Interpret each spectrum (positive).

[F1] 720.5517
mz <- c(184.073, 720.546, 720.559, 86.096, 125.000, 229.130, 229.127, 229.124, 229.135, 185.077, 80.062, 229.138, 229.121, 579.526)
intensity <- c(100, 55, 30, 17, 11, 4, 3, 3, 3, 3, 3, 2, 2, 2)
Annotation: [M+H]+ of PC 31:0, C39H78NO8P (rule-based lipid annotation). CE 30.
Fragment ions: 720.559 precursor | 720.546 precursor | 184.073 C5H15NO4P+ | 125.000 C2H6O4P+ | 86.096 C5H12N+

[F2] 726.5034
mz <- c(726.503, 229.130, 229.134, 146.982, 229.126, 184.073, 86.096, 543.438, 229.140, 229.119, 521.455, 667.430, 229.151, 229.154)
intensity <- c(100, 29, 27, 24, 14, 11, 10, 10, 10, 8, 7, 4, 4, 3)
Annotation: [M+Na]+ of PC 30:1, C38H74NO8P. Estimated probability 0.91. CE 30.
Fragment ions: 726.503 precursor | 667.430 C35H65NaO8P+ (loss of C3H9N) | 543.438 C33H60NaO4+ | 146.982 C2H5NaO4P+ | 86.096 C5H12N+

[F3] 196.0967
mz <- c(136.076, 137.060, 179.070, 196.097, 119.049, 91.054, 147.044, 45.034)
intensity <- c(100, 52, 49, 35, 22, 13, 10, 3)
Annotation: [M+H]+ of Tyrosine methyl ester (C10H13NO3); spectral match. COC(=O)C(N)Cc1ccc(O)cc1. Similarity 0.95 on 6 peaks. CE 30.
Fragment ions: 196.097 precursor | 179.070 C10H11O3+ (loss of NH3) | 147.044 C9H7O2+ (loss of CH7NO) | 137.060 C8H9O2+ (loss of C2H5NO) | 136.076 C8H10NO+ tyrosine immonium | 119.049 C8H7O+ (loss of C2H7NO2) | 91.054 C7H7+ benzyl/tropylium

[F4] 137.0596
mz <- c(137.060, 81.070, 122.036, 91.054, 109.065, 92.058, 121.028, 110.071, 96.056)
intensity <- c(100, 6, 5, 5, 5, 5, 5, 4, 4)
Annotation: [M+H]+ of C8H8O2. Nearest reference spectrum 2-Hydroxyacetophenone, O=C(CO)c1ccccc1; the fit is partial, so an isomer is as likely. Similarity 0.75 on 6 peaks. Possibly an in-source product of F3. CE 30.
Fragment ions: 137.060 precursor | 122.036 C7H6O2+• | 121.028 C7H5O2+ (loss of CH4) | 109.065 C7H9O+ (loss of CO) | 91.054 C7H7+ (loss of CH2O2) | 81.070 C6H9+ (loss of C2O2)

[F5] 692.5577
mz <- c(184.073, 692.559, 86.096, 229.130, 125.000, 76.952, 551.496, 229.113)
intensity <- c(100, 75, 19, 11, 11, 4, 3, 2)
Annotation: Lipid: PC O-30:0 (C38H78NO7P, [M+H]+). CE 30.
Fragment ions: 692.559 precursor | 184.073 C5H15NO4P+ | 125.000 C2H6O4P+ | 86.096 C5H12N+
